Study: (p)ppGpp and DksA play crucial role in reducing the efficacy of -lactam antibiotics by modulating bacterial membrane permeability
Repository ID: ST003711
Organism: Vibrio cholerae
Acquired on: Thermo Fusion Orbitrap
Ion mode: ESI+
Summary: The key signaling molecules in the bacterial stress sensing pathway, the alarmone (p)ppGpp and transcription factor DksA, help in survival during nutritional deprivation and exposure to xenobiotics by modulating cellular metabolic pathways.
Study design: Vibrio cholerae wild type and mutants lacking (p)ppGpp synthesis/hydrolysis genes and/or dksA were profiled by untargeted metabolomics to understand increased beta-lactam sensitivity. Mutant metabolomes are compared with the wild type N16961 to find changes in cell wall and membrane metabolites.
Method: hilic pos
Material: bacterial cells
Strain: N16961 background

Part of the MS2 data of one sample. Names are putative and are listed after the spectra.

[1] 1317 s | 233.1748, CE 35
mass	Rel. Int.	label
57.034	10000	C3H5O+ (C9H20O3 lost)
59.049	4451	C3H7O+ (C9H18O3 lost)
194.073	696
52.998	640
[2] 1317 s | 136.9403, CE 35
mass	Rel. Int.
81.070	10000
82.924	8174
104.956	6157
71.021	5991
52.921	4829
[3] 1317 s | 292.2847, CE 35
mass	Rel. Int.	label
59.049	10000	C3H7O+
71.086	3911	C5H11+
57.070	3608	C4H9+
85.102	3521	C6H13+
117.091	1304	C6H13O2+ (C10H25NO lost)
135.102	861	C6H15O3+ (C10H23N lost)
114.893	558
99.117	432	C7H15+ (C9H23NO3 lost)
[4] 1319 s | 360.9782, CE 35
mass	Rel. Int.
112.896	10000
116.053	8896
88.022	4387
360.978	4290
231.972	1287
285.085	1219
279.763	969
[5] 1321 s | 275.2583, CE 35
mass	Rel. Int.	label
59.049	10000	C3H7O+
71.086	6064	C5H11+
85.102	5015	C6H13+ (C10H22O3 lost)
57.070	3074	C4H9+
69.070	663	C5H9+
117.091	412	C6H13O2+ (C10H22O lost)

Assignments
1 (233.1748): Ion formula C12H25O4+; adduct and structure open.
2 (136.9403): No confident match or formula.
3 (292.2847): Ion C16H38NO3+, likely [M+NH4]+ of C16H34O3; structure open.
4 (360.9782): Not annotated.
5 (275.2583): Ion C16H35O3+, likely [M+H]+ of C16H34O3; structure open.
Possible structures for C16H34O3 [M+H]+ (probability): 1-(1-decoxypropan-2-yloxy)propan-2-ol, CCCCCCCCCCOCC(C)OCC(C)O: 0.11 | CC(C)CCCC(C)CCOCC(C)OCC(C)O (in silico): 0.08 | something else: 0.81
